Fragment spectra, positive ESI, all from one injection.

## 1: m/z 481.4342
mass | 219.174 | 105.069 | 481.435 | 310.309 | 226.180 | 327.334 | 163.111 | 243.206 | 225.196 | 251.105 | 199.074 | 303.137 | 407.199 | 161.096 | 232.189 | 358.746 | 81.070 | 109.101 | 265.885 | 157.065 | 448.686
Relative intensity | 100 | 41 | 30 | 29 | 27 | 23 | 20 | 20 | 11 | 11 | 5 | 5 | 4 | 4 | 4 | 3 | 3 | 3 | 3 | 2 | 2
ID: Main product ions: 310.309 C20H40NO+, 226.180 C13H24NO2+, 219.174 C15H23O+, 105.069 C8H9+. C29H57N2O3+; most likely C29H56N2O3 as [M+H]+. No structure assigned. It comes off at 11.3 min.

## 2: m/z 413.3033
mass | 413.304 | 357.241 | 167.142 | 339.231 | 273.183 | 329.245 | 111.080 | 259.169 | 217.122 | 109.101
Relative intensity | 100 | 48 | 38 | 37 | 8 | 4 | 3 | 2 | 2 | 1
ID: Ion formula C27H41O3+; adduct and structure open. It comes off at 12.0 min.

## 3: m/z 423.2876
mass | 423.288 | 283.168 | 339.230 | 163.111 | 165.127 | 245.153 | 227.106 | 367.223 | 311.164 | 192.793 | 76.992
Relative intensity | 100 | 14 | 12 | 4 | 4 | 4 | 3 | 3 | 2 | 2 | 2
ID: Fragment formulas: 339.230 C23H31O2+, 283.168 C19H23O2+, 163.111 C11H15O+. Ion formula C28H39O3+; adduct and structure open. It comes off at 12.7 min.

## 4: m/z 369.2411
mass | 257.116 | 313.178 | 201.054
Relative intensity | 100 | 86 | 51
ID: Peaks explained: 313.178 C20H25O3+, 257.116 C16H17O3+, 201.054 C12H9O3+. Ion formula C24H33O3+; adduct and structure open. It comes off at 11.1 min.

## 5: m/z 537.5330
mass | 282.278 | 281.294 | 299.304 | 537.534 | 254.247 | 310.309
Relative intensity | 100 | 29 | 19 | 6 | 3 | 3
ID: Fragments: 299.304 C18H39N2O+, 282.278 C18H36NO+, 281.294 C18H37N2+. Ion formula C34H69N2O2+; adduct and structure open. Likely class: Fatty Acyls. It comes off at 11.4 min.

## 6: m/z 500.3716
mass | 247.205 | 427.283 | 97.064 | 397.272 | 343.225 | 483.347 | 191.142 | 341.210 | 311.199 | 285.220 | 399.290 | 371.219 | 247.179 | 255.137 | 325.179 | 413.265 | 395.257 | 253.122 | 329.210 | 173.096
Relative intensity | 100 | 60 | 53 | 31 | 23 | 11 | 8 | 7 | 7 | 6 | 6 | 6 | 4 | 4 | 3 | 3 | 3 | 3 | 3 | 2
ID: Assigned ions: 427.283 C27H39O4+, 247.205 C17H27O+, 97.064 C6H9O+. Ion formula C31H50NO4+; adduct and structure open. It comes off at 11.4 min.

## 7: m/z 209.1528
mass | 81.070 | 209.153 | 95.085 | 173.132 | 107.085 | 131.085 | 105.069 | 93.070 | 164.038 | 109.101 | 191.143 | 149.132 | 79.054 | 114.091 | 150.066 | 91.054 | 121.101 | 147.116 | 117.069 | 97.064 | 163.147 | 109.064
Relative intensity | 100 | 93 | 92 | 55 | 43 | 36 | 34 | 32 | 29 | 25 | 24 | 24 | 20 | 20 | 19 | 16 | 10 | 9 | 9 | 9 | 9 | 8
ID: Assigned ions: 173.132 C13H17+, 95.085 C7H11+, 81.070 C6H9+. Ion formula C13H21O2+; adduct and structure open. It comes off at 11.4 min.

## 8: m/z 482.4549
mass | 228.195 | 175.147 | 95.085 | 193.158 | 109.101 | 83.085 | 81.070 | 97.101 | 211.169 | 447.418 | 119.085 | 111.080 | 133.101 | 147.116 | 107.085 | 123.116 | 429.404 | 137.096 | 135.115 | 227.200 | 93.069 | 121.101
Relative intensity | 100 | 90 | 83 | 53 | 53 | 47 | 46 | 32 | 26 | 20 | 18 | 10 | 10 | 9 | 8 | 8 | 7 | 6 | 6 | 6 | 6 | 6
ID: Fragment formulas: 228.195 C13H26NO2+, 193.158 C13H21O+, 175.147 C13H19+, 95.085 C7H11+. Ion C30H60NO3+; neutral C30H59NO3, RDBE 2; structure open. It comes off at 12.5 min.

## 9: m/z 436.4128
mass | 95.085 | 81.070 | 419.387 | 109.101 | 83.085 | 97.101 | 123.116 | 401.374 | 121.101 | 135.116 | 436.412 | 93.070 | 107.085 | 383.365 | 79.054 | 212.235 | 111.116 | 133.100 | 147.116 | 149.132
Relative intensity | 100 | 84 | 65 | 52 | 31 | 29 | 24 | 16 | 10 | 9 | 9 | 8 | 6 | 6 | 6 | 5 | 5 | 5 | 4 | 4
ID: Fragment formulas: 419.387 C28H51O2+, 109.101 C8H13+, 97.101 C7H13+, 95.085 C7H11+, 83.085 C6H11+, 81.070 C6H9+. Ion formula C28H54NO2+; adduct and structure open. It comes off at 13.0 min.

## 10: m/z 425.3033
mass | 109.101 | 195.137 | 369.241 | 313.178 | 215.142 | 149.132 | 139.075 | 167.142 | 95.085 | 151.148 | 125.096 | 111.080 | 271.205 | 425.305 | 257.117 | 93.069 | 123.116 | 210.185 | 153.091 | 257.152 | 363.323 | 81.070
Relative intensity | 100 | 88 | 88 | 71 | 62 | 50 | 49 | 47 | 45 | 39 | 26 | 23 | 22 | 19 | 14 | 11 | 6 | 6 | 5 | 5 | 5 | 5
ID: Fragments: 195.137 C12H19O2+, 109.101 C8H13+. Ion formula C28H41O3+; adduct and structure open. It comes off at 11.4 min.

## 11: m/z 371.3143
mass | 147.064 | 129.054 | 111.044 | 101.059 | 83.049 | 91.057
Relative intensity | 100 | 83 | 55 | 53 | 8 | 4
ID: Peaks explained: 147.064 C6H11O4+, 129.054 C6H9O3+, 111.044 C6H7O2+, 101.059 C5H9O2+. Level 3: C22H42O4 | [M+H]+ | Di(2-ethylhexyl) adipate or isomer | CCCCC(CC)COC(=O)CCCCC(=O)OCC(CC)CCCC. (Lipids and lipid-like molecules > Fatty Acyls). It comes off at 11.9 min.

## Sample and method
Source given for the study: environmental samples
Mass spectrometer: Q Exactive
Preparation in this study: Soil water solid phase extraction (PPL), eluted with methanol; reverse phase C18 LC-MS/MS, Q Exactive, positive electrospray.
Sample metadata: material: soil dissolved organic matter; method: C18 reverse phase, positive mode, Q Exactive; extract: solid phase extraction (PPL), methanol
Data set: Soil DOM
